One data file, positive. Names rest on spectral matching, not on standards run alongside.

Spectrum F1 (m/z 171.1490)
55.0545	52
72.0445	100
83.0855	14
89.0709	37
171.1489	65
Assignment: Likely formula C9H18N2O ([M+H]+, ion C9H19N2O+). Retention time: 4.5 min.
Ranked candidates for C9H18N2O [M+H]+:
  3-Cyclohexyl-1,1-dimethylurea, CN(C)C(=O)NC1CCCCC1 (0.26)
  other (0.74)
Peak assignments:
  55.0545: C4H7+
  72.0445: C3H6NO+ (C6H13N lost)
  83.0855: C6H11+ (C3H8N2O lost)
  89.0709: C3H9N2O+ (C6H10 lost)
  171.1489: C9H19N2O+ precursor

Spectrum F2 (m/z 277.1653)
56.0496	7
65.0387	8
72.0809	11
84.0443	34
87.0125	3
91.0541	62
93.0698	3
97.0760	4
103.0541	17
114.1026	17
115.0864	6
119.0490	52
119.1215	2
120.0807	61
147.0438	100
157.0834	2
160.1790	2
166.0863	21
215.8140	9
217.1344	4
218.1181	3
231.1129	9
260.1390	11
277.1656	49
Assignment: C14H20N4O2, [M+H]+: Coumaroyl agmatine or an isomer (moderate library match). C(N)(N)=NCCCCNC(=O)C=Cc1ccc(O)cc1. Belongs to Phenylpropanoids and polyketides / Cinnamic acids and derivatives. Retention time: 4.6 min.
Peak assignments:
  91.0541: C7H7+
  114.1026: C5H12N3+
  119.0490: C8H7O+
  147.0438: C9H7O2+
  218.1181: C13H16NO2+ (CH5N3 lost)
  260.1390: C14H18N3O2+ (NH3 lost)
  277.1656: C14H21N4O2+ precursor

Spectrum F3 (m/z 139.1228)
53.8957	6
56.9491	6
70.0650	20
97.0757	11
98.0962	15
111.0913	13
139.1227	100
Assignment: Composition C8H15N2+; not identified further. Retention time: 4.6 min.
Peak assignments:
  70.0650: C4H8N+ (C4H7N lost)
  97.0757: C5H9N2+ (C3H6 lost)
  98.0962: C6H12N+ (C2H3N lost)
  111.0913: C6H11N2+ (C2H4 lost)
  139.1227: C8H15N2+ precursor

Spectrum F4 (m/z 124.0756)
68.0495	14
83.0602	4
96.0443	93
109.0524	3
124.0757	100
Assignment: Composition C7H10NO+; not identified further. Retention time: 4.6 min.
Peak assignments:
  68.0495: C4H6N+ (C3H4O lost)
  96.0443: C5H6NO+ (C2H4 lost)
  124.0757: C7H10NO+ precursor

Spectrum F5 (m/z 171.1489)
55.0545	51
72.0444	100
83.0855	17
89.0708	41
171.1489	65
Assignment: Likely formula C9H18N2O ([M+H]+, ion C9H19N2O+). Retention time: 4.7 min.
Ranked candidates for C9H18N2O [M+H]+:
  3-Cyclohexyl-1,1-dimethylurea, CN(C)C(=O)NC1CCCCC1 (0.26)
  other (0.74)
Peak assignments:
  55.0545: C4H7+
  72.0444: C3H6NO+ (C6H13N lost)
  83.0855: C6H11+ (C3H8N2O lost)
  89.0708: C3H9N2O+ (C6H10 lost)
  171.1489: C9H19N2O+ precursor

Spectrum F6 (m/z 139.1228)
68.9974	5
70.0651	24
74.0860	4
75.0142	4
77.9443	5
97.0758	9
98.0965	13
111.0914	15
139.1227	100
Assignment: Composition C8H15N2+; not identified further. Retention time: 4.7 min.
Peak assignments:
  70.0651: C4H8N+ (C4H7N lost)
  97.0758: C5H9N2+ (C3H6 lost)
  98.0965: C6H12N+ (C2H3N lost)
  111.0914: C6H11N2+ (C2H4 lost)
  139.1227: C8H15N2+ precursor

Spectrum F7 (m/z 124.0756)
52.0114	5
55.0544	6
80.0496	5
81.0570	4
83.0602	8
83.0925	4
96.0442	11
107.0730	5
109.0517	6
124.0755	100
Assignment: Likely formula C7H9NO ([M+H]+, ion C7H10NO+). Retention time: 4.7 min.
Ranked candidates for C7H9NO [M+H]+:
  2-but-1-enyl-1,3-oxazole, CCC=Cc1ncco1 (0.09)
  2-ethylpyridin-3-ol, CCc1ncccc1O (0.05)
  2-ethenyl-5-ethyl-1,3-oxazole, C=Cc1ncc(CC)o1 (0.05)
  other (0.81)
Peak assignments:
  55.0544: C4H7+ (C3H3NO lost)
  80.0496: C5H6N+ (C2H4O lost)
  96.0442: C5H6NO+ (C2H4 lost)
  107.0730: C7H9N+•
  109.0517: C6H7NO+•
  124.0755: C7H10NO+ precursor

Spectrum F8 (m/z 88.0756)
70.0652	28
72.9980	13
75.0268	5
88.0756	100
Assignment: Likely formula C4H9NO ([M+H]+, ion C4H10NO+). Retention time: 4.8 min.
Ranked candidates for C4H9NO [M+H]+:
  2-(1-Aziridinyl)ethanol, OCCN1CC1 (0.29)
  3-aminobut-3-en-2-ol, C=C(N)C(C)O (0.07)
  (1-methylaziridin-2-yl)methanol, CN1CC1CO (0.04)
  other (0.60)
Peak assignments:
  70.0652: C4H8N+ (H2O lost)
  88.0756: C4H10NO+ precursor

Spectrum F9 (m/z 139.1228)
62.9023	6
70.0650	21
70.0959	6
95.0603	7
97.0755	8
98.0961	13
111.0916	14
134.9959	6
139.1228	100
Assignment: Composition C8H15N2+; not identified further. Retention time: 4.9 min.
Peak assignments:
  70.0650: C4H8N+ (C4H7N lost)
  95.0603: C5H7N2+ (C3H8 lost)
  97.0755: C5H9N2+ (C3H6 lost)
  98.0961: C6H12N+ (C2H3N lost)
  111.0916: C6H11N2+ (C2H4 lost)
  139.1228: C8H15N2+ precursor

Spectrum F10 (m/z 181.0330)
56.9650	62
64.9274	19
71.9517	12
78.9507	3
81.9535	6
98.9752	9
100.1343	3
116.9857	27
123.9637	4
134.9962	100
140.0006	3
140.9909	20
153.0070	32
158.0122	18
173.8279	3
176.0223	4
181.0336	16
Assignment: No confident match or formula. Retention time: 4.9 min.

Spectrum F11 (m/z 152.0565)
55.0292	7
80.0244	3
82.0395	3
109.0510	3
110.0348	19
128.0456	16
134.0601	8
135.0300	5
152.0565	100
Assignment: Composition C5H6N5O+; not identified further. Likely class: Imidazopyrimidines. Retention time: 5.0 min.
Peak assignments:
  55.0292: C2H3N2+ (C3H3N3O lost)
  80.0244: C3H2N3+ (C2H4N2O lost)
  82.0395: C3H4N3+ (C2H2N2O lost)
  109.0510: C4H5N4+ (HNCO lost)
  110.0348: C4H4N3O+ (CH2N2 lost)
  135.0300: C5H3N4O+ (NH3 lost)
  152.0565: C5H6N5O+ precursor

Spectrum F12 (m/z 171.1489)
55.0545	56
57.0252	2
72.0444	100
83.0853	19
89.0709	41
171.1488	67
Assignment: Likely formula C9H18N2O ([M+H]+, ion C9H19N2O+). Retention time: 5.1 min.
Ranked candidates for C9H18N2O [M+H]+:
  3-Cyclohexyl-1,1-dimethylurea, CN(C)C(=O)NC1CCCCC1 (0.26)
  other (0.74)
Peak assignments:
  55.0545: C4H7+
  72.0444: C3H6NO+ (C6H13N lost)
  83.0853: C6H11+ (C3H8N2O lost)
  89.0709: C3H9N2O+ (C6H10 lost)
  171.1488: C9H19N2O+ precursor

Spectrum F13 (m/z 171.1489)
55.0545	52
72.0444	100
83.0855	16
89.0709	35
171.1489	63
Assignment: Likely formula C9H18N2O ([M+H]+, ion C9H19N2O+). Retention time: 5.2 min.
Ranked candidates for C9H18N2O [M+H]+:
  3-Cyclohexyl-1,1-dimethylurea, CN(C)C(=O)NC1CCCCC1 (0.26)
  other (0.74)
Peak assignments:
  55.0545: C4H7+
  72.0444: C3H6NO+ (C6H13N lost)
  83.0855: C6H11+ (C3H8N2O lost)
  89.0709: C3H9N2O+ (C6H10 lost)
  171.1489: C9H19N2O+ precursor

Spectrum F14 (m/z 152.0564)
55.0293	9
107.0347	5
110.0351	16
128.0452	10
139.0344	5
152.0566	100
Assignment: Composition C5H6N5O+; not identified further. Retention time: 5.2 min.
Peak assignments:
  55.0293: C2H3N2+ (C3H3N3O lost)
  107.0347: C4H3N4+ (CH3NO lost)
  110.0351: C4H4N3O+ (CH2N2 lost)
  152.0566: C5H6N5O+ precursor

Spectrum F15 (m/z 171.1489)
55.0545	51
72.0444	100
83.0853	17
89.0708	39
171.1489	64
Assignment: Likely formula C9H18N2O ([M+H]+, ion C9H19N2O+). Retention time: 5.5 min.
Ranked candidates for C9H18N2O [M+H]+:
  3-Cyclohexyl-1,1-dimethylurea, CN(C)C(=O)NC1CCCCC1 (0.26)
  other (0.74)
Peak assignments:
  55.0545: C4H7+
  72.0444: C3H6NO+ (C6H13N lost)
  83.0853: C6H11+ (C3H8N2O lost)
  89.0708: C3H9N2O+ (C6H10 lost)
  171.1489: C9H19N2O+ precursor

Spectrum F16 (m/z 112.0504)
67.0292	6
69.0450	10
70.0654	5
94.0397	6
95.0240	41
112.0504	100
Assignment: Composition C4H6N3O+; not identified further. Likely class: Diazines. Retention time: 5.6 min.
Peak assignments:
  67.0292: C3H3N2+ (CH3NO lost)
  69.0450: C3H5N2+ (HNCO lost)
  94.0397: C4H4N3+ (H2O lost)
  95.0240: C4H3N2O+ (NH3 lost)
  112.0504: C4H6N3O+ precursor

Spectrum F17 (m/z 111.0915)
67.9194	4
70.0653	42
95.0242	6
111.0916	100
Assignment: Composition C6H11N2+; not identified further. Retention time: 5.6 min.
Peak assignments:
  70.0653: C4H8N+ (C2H3N lost)
  111.0916: C6H11N2+ precursor

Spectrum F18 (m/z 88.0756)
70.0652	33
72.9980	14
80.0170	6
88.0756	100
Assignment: Likely formula C4H9NO ([M+H]+, ion C4H10NO+). Retention time: 5.6 min.
Ranked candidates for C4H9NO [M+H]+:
  2-(1-Aziridinyl)ethanol, OCCN1CC1 (0.30)
  3-aminobut-3-en-2-ol, C=C(N)C(C)O (0.05)
  (1-methylaziridin-2-yl)methanol, CN1CC1CO (0.04)
  other (0.61)
Peak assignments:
  70.0652: C4H8N+ (H2O lost)
  88.0756: C4H10NO+ precursor

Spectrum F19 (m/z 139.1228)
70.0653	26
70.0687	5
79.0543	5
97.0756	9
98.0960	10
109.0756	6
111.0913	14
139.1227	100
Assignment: Composition C8H15N2+; not identified further. Retention time: 5.7 min.
Peak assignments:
  70.0653: C4H8N+ (C4H7N lost)
  79.0543: C6H7+ (C2H8N2 lost)
  97.0756: C5H9N2+ (C3H6 lost)
  98.0960: C6H12N+ (C2H3N lost)
  109.0756: C6H9N2+ (C2H6 lost)
  111.0913: C6H11N2+ (C2H4 lost)
  139.1227: C8H15N2+ precursor

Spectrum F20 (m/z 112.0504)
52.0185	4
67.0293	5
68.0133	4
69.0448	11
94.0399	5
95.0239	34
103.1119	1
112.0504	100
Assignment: [M+H]+ of Cytosine (C4H5N3O); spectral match. n1ccc(=N)[nH]c1O. Compound class: Organoheterocyclic compounds / Diazines. Retention time: 5.7 min.
Peak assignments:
  52.0185: C3H2N+ (CH4N2O lost)
  67.0293: C3H3N2+ (CH3NO lost)
  68.0133: C3H2NO+ (CH4N2 lost)
  69.0448: C3H5N2+ (HNCO lost)
  94.0399: C4H4N3+ (H2O lost)
  95.0239: C4H3N2O+ (NH3 lost)
  112.0504: C4H6N3O+ precursor

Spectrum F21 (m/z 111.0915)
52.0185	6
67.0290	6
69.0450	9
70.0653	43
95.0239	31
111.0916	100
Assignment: Composition C6H11N2+; not identified further. Retention time: 5.8 min.
Peak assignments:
  52.0185: C3H2N+ (C3H9N lost)
  67.0290: C3H3N2+ (C3H8 lost)
  69.0450: C3H5N2+ (C3H6 lost)
  70.0653: C4H8N+ (C2H3N lost)
  111.0916: C6H11N2+ precursor

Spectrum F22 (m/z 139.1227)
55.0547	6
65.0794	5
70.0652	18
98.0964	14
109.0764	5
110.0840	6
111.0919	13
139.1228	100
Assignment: Composition C8H15N2+; not identified further. Retention time: 5.9 min.
Peak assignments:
  55.0547: C4H7+ (C4H8N2 lost)
  70.0652: C4H8N+ (C4H7N lost)
  98.0964: C6H12N+ (C2H3N lost)
  109.0764: C6H9N2+ (C2H6 lost)
  111.0919: C6H11N2+ (C2H4 lost)
  139.1228: C8H15N2+ precursor

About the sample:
Acquired on: Q Exactive
Method: positive mode, MS2
Run type: pooled QC
Dataset: "BeerOmics" Cold Spring Harbor metabolomics course
